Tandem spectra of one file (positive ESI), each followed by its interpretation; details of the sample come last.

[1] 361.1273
59.0496=223 C3H7O+;85.0284=335 C4H5O2+;125.0960=207;167.0703=596 C9H11O3+;179.0703=572 C10H11O3+;181.0496=508 C9H9O4+;207.0652=290 C11H11O4+;329.1013=1000 C18H17O6+ (CH4O lost);330.1056=313;333.1323=325 C18H21O6+ (CO lost)
Result: Ion C19H21O7+, likely [M+H]+ of C19H20O7; structure open. (p = 0.97). tR 3.4 min.

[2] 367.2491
81.0700=631 C6H9+;93.0699=608 C7H9+;95.0855=578 C7H11+;99.0440=574 C5H7O2+;107.0856=576 C8H11+;125.0976=505;133.1030=454;137.0961=481 C9H13O+;149.0960=505 C10H13O+;275.1998=1000 C18H27O2+ (C3H8O3 lost)
Result: The ion is C21H35O5+. (p = 0.99). tR 4.2 min.

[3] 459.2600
97.1011=345 C7H13+;99.0440=245 C5H7O2+;107.0855=364 C8H11+;109.1011=386 C8H13+;125.0961=499;133.1011=634 C10H13+;151.1117=477 C10H15O+;189.1122=316 C9H17O4+;227.1274=833 C12H19O4+;253.1428=1000 C14H21O4+
Result: The ion is C23H39O9+. (p = 0.96). tR 4.3 min.

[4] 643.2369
167.0703=769 C9H11O3+;173.0596=129 C11H9O2+;181.0495=1000 C9H9O4+ (piece *C(=O)c1cc(OC)c(O)c(OC)c1);182.0557=119;191.0703=929 C11H11O3+;192.0737=118;225.0793=121;233.0804=107 C13H13O4+;263.0907=137 C14H15O5+;417.1539=203 C22H25O8+
Result: Putatively HDPP-syringaresinol (C33H38O13, [M+H]+): COc1cc(C(=O)C(CO)Oc2c(OC)cc(C3OCC4C(c5cc(OC)c(O)c(OC)c5)OCC34)cc2OC)cc(OC)c1O. tR 3.6 min.

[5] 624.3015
85.0285=661 C4H5O2+;99.0440=139 C5H7O2+;103.0389=947 C4H7O3+;107.0491=285 C7H7O+;109.0284=98 C6H5O2+;127.0391=1000 C6H7O3+;145.0497=804 C6H9O4+;163.0600=547 C6H11O5+;247.0807=90 C10H15O7+;447.3461=88
Result: Ion C31H46NO12+, likely [M+NH4]+ of C31H42O12; structure open. Likely class: Saccharolipids. (p = 0.97). tR 3.4 min.
Structure candidates for C31H42O12 [M+NH4]+, most likely first: CC(O)(CC(=O)O)CC(=O)OCC1OC(OC(CCCCc2ccc(O)cc2)CCc2ccc(O)cc2)C(O)C(O)C1O (in silico) 15%; not listed 85%

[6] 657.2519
107.0490=134 C7H7O+;131.0492=27 C9H7O+;133.0648=103 C9H9O+;149.0597=71 C9H9O2+;155.0701=36;157.0646=50 C11H9O+;181.0495=1000 C9H9O4+;182.0530=93;199.0602=40 C9H11O5+;235.0962=34
Result: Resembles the [M+H]+ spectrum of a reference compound (O=C(CCc1ccc(O)cc1)CC(CCc1ccc(O)cc1)OC1OC(COC(=O)C=Cc2ccc(O)cc2)C(O)C(O)C1O, m/z 623.2487); the precursor differs by +H2O2. Ion C34H41O13+, neutral C34H40O13. Likely change: two hydroxyls across a double bond. Treat the relationship as a lead only. tR 3.3 min.

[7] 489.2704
97.1011=274 C7H13+;107.0855=316 C8H11+;121.1010=259;125.0962=638;163.1115=397 C11H15O+;189.1147=362;227.1274=1000 C12H19O4+;245.1376=699 C12H21O5+;265.1426=321 C15H21O4+;283.1528=194 C15H23O5+
Result: The ion is C24H41O10+. (p = 0.98). tR 3.9 min.

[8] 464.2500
97.1011=301 C7H13+;123.0806=241;125.0962=566;139.0755=807 C8H11O2+;167.0701=679 C9H11O3+;189.1121=466 C9H17O4+;227.1275=1000 C12H19O4+;245.1380=990 C12H21O5+;411.2010=240 C21H31O8+ (2 H2O + NH3 lost);429.2198=334
Result: The ion is C21H38NO10+. (p = 0.99). tR 3.4 min.

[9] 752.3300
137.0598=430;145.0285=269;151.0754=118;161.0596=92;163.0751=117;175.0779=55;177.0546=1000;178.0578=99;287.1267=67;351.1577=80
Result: Unknown. tR 3.9 min.

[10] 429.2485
81.0699=429 C6H9+;93.0698=338 C7H9+;97.1011=736 C7H13+;107.0855=368 C8H11+;121.1010=509;125.0961=1000;139.1117=551 C9H15O+;189.1146=417;203.1275=344 C10H19O4+;429.2485=458 C22H37O8+ precursor
Result: The ion is C22H37O8+. (p = 0.98). tR 4.1 min.

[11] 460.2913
95.0854=279 C7H11+;99.0440=326 C5H7O2+;107.0857=329 C8H11+;125.0962=392;135.1166=277 C10H15+;163.1115=490 C11H15O+;217.1430=692 C11H21O4+;227.1274=1000 C12H19O4+;283.1530=397 C15H23O5+;425.2536=522 C23H37O7+ (H2O + NH3 lost)
Result: Ion C23H42NO8+, likely [M+NH4]+ of C23H38O8; structure open. (p = 0.98). tR 4.2 min.

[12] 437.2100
81.0699=600 C6H9+;93.0700=580 C7H9+;95.0855=613 C7H11+;99.0440=688 C5H7O2+;107.0854=698 C8H11+;109.1012=693 C8H13+;111.0816=574 C7H11O+;123.0803=856;125.0961=1000;165.0911=622 C10H13O2+
Result: Ion C21H34NaO8+, likely [M+Na]+ of C21H34O8; structure open. This ion alone may not settle the call. (p = 0.91). tR 3.8 min.

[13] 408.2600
83.0856=565 C6H11+;97.1011=333 C7H13+;107.0855=275 C8H11+;111.0804=383 C7H11O+;125.0961=662;189.1123=470 C9H17O4+;227.1310=296;245.1375=640 C12H21O5+;373.2227=1000 C19H33O7+ (H2O + NH3 lost);374.2260=286
Result: The ion is C19H38NO8+. (p = 0.99). tR 3.5 min.

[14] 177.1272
79.0543=145 C6H7+ (C6H10O lost);81.0700=258 C6H9+ (C6H8O lost);91.0541=208 C7H7+ (C5H10O lost);93.0698=334 C7H9+ (C5H8O lost);128.9508=431;133.1013=344 C10H13+ (C2H4O lost);146.9614=359;149.1326=168 C11H17+ (CO lost);159.1168=480 C12H15+ (H2O lost);177.1274=1000 C12H17O+ precursor
Result: The ion is C12H17O+. (p = 1.00). tR 3.7 min.

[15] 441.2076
59.0495=117 C3H7O+;117.0923=36 C6H13O2+;125.0962=59;189.1147=40;197.0784=113 C8H14NaO4+;211.0941=127 C9H16NaO4+;245.1377=40;253.1041=84 C11H18NaO5+;267.1194=103 C12H20NaO5+;441.2076=1000 C20H34NaO9+ precursor
Result: Ion C20H34NaO9+, likely [M+Na]+ of C20H34O9; structure open. (p = 0.93). tR 3.6 min.

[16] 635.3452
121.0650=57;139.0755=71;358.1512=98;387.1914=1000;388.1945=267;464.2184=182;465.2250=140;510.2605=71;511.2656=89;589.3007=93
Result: No annotation. tR 3.3 min.

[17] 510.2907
97.1011=452 C7H13+;121.1012=441;125.0962=798;149.0962=303 C10H13O+;167.1065=414 C10H15O2+;189.1123=714 C9H17O4+;227.1277=1000 C12H19O4+;245.1380=814 C12H21O5+;305.1581=358 C14H25O7+;475.2538=618 C23H39O10+ (H2O + NH3 lost)
Result: Ion C23H44NO11+, likely [M+NH4]+ of C23H40O11; structure open. (p = 1.00). tR 3.5 min.

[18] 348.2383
83.0855=107 C6H11+;97.1011=315 C7H13+;107.0855=97 C8H11+;120.0808=77;125.0961=594;143.1069=130 C8H15O2+;171.1015=172 C9H15O3+;189.1121=1000 C9H17O4+;190.1157=104;313.2001=131 C17H29O5+ (H2O + NH3 lost)
Result: Ion C17H34NO6+, likely [M+NH4]+ of C17H30O6; structure open. Likely class: Fatty Acyls. (p = 0.94). tR 4.3 min.

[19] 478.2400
59.0496=91 C3H7O+;85.0285=135 C4H5O2+;107.0503=141 C7H7O+;125.0961=123;197.0631=103;211.0754=487 C14H11O2+;212.0788=106;225.0911=137 C15H13O2+;281.1529=1000 C19H21O2+;282.1561=237
Result: Ion C25H36NO8+, likely [M+NH4]+ of C25H32O8; structure open. (p = 0.92). tR 3.4 min.

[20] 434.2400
83.0855=171 C6H11+;111.0803=149 C7H11O+;123.0805=356;167.0703=152 C9H11O3+;175.0966=248 C8H15O4+;181.0495=139 C9H9O4+;213.1121=1000 C11H17O4+;214.1156=145;231.1225=210 C11H19O5+;399.2011=442 C20H31O8+ (H2O + NH3 lost)
Result: Ion C20H36NO9+, likely [M+NH4]+ of C20H32O9; structure open. (p = 0.98). tR 3.4 min.

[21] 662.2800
93.0343=115 C6H5O+;121.0662=127 C8H9O+;149.0598=266 C9H9O2+;153.0930=113;167.0703=220 C9H11O3+;177.0546=276 C10H9O3+;181.0495=502 C9H9O4+;181.0861=274 C10H13O3+;191.0702=376 C11H11O3+;209.0808=1000 C11H13O4+
Result: Ion C33H44NO13+, likely [M+NH4]+ of C33H40O13; structure open. (p = 0.97). tR 3.4 min.

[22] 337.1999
81.0700=72 C6H9+;83.0499=69 C5H7O+;95.0855=97 C7H11+;99.0451=108 C5H7O2+;107.0855=99 C8H11+;109.0647=80 C7H9O+;123.0803=85;125.0962=84;153.0930=67;337.1975=1000 C19H29O5+ precursor
Result: Tentative composition C19H29O5+. This ion alone may not settle the call. (p = 0.63). tR 3.6 min.

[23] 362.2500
81.0700=331 C6H9+;93.0698=308 C7H9+;95.0854=370 C7H11+;99.0803=314 C6H11O+;107.0854=344 C8H11+;121.1013=307;125.0961=434;155.1086=309;167.0701=1000 C9H11O3+;291.1944=464 C18H27O3+ (H9NO3 lost)
Result: The ion is C18H36NO6+. (p = 1.00). tR 3.9 min.

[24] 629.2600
107.0490=301 C7H7O+;125.0597=53 C7H9O2+;133.0650=80 C9H9O+;137.0597=96 C8H9O2+;151.0389=1000 C8H7O3+;152.0423=88;167.0702=71 C9H11O3+;169.0517=117;181.0493=179 C9H9O4+;187.1118=59 C13H15O+
Result: Ion C33H41O12+, likely [M+H]+ of C33H40O12; structure open. (p = 0.94). tR 3.3 min.
Structure candidates for C33H40O12 [M+H]+, most likely first: COc1cc(C(=O)OCC2OC(OC(CCc3ccc(O)cc3)CC(O)CCc3ccc(O)cc3)C(O)C(O)C2O)ccc1O (in silico) 19%; not listed 81%

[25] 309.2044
81.0699=565 C6H9+;93.0698=357 C7H9+;107.0854=377 C8H11+;119.0855=453 C9H11+;123.0803=448;125.0960=453;193.1224=562 C12H17O2+;273.1842=493;291.1941=1000 C18H27O3+ (H2O lost);309.2082=443 C18H29O4+ precursor
Result: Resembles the [M+H-H2O]+ spectrum of FA 18:3;O2 (m/z 293.2111); the precursor differs by +O. Ion formula C18H29O4+. Most simply an extra oxygen (hydroxylated or oxidized form), position undetermined. The link is tentative. tR 4.2 min.

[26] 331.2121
83.0855=156 C6H11+;95.0854=131 C7H11+;97.1011=493 C7H13+;107.0854=178 C8H11+;125.0961=732;143.1066=133 C8H15O2+;171.1015=178 C9H15O3+;187.0965=171 C9H15O4+;189.1122=1000 C9H17O4+;279.1949=293
Result: Ion C17H31O6+, likely [M+H]+ of C17H30O6; structure open. (p = 0.95). tR 4.3 min.
Structure candidates for C17H30O6 [M+H]+, most likely first: O=C(O)CCCCCCCOC(=O)CCCCCCCC(=O)O (in silico) 10%; not listed 90%

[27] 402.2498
99.0440=512 C5H7O2+;123.0804=417;125.0963=354;165.0911=500 C10H13O2+;167.0703=259 C9H11O3+;183.1020=322 C10H15O3+;267.1631=254;331.1899=440 C20H27O4+ (H9NO3 lost);349.2005=1000 C20H29O5+ (2 H2O + NH3 lost);350.2039=321
Result: The ion is C20H36NO7+. (p = 1.00). tR 3.3 min.

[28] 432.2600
81.0699=791 C6H9+;99.0439=394 C5H7O2+;119.0855=450 C9H11+;123.0803=345;125.0961=565;167.1066=375 C10H15O2+;183.1015=416 C10H15O3+;191.1065=430 C12H15O2+;209.1172=1000 C12H17O3+;397.2219=724 C21H33O7+ (H2O + NH3 lost)
Result: The ion is C21H38NO8+. (p = 1.00). tR 3.8 min.

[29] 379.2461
93.0698=200 C7H9+;95.0854=189 C7H11+;107.0853=214 C8H11+;109.1012=191 C8H13+;121.1011=229;123.0806=188;125.0961=266;183.1381=219 C11H19O2+;209.1171=1000 C12H17O3+;379.2468=253 C22H35O5+ precursor
Result: The ion is C22H35O5+. (p = 1.00). tR 4.3 min.

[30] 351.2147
67.0545=27 C5H7+;81.0698=39 C6H9+;93.0698=31 C7H9+;95.0853=53 C7H11+;99.0438=30 C5H7O2+;99.0804=24 C6H11O+;107.0853=35 C8H11+;109.1010=30 C8H13+;125.0964=27;351.2196=1000 C20H31O5+ precursor
Result: Level 4: C20H31O5+. tR 4.0 min.

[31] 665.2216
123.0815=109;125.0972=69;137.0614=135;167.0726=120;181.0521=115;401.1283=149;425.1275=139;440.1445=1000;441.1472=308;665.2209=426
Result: Ion C33H38NaO13+, likely [M+Na]+ of C33H38O13; structure open. Likely class: Furanoid lignans. (p = 0.95). tR 3.6 min.

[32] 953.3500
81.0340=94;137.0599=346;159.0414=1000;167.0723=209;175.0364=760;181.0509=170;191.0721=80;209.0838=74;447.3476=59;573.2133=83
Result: No confident match or formula. tR 3.8 min.

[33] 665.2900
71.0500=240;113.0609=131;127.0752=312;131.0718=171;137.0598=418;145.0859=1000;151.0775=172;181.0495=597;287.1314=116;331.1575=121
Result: No confident match or formula. tR 3.3 min.

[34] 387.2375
55.0547=333 C4H7+;67.0545=160 C5H7+;79.0543=231 C6H7+;81.0700=204 C6H9+;83.0856=327 C6H11+;97.1011=909 C7H13+;107.0855=329 C8H11+;125.0962=1000;189.1122=632 C9H17O4+;387.2386=381 C20H35O7+ precursor
Result: The ion is C20H35O7+. (p = 1.00). tR 3.7 min.

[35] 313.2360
67.0545=621 C5H7+;81.0700=822 C6H9+;83.0856=464 C6H11+;93.0698=563 C7H9+;95.0854=590 C7H11+;107.0855=458 C8H11+;109.1012=517 C8H13+;121.1012=428;277.2153=1000 C18H29O2+ (2 H2O lost);295.2256=474 C18H31O3+ (H2O lost)
Result: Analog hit: FA 18:2;O3 | [M+H-H2O]+ | delta +2.0157 | +H2. Ion formula C18H33O4+. Most simply two more hydrogens (a reduced form), position undetermined. The formula is firmer than the structure. tR 3.7 min.

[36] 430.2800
81.0700=457 C6H9+;93.0698=472 C7H9+;99.0440=970 C5H7O2+;107.0855=646 C8H11+;125.0962=1000;127.1117=502 C8H15O+;143.1067=646 C8H15O2+;153.0911=548 C9H13O2+;209.1170=514 C12H17O3+;377.2324=569 C22H33O5+ (2 H2O + NH3 lost)
Result: The ion is C22H40NO7+. (p = 0.99). tR 3.5 min.

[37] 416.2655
99.0440=979 C5H7O2+;101.0597=439 C5H9O2+;113.0609=295 C6H9O2+;125.0963=392;133.1012=339 C10H13+;167.0701=454 C9H11O3+;175.1116=490 C12H15O+;193.1225=709 C12H17O2+;211.1328=1000 C12H19O3+;227.1273=309 C12H19O4+
Result: Ion C21H38NO7+, likely [M+NH4]+ of C21H34O7; structure open. (p = 0.97). tR 4.2 min.

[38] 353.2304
81.0700=63 C6H9+;93.0708=60 C7H9+;95.0855=65 C7H11+;99.0439=46 C5H7O2+;107.0855=57 C8H11+;109.1015=60 C8H13+;121.1012=45;125.0963=53;167.1087=44;353.2296=1000 C20H33O5+ precursor
Result: Level 3: related to the [M+H]+ ion of Sterebin A, CC(=O)C=CC1C(C)(O)C(O)C(O)C2C(C)(C)CCCC21C, with +C2H2O (+42.0106 Da). That gives C20H32O5 ([M+H]+). The formula is firmer than the structure. tR 4.2 min.

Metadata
Species: Homo sapiens
Mass spectrometer: Q Exactive
Preparation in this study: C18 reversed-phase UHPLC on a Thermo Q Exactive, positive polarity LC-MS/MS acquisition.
Method: C18 RP-UHPLC, positive mode, Q Exactive
Material: feces
Title: ONR HumanStudy
Keywords: Sleep
Accession: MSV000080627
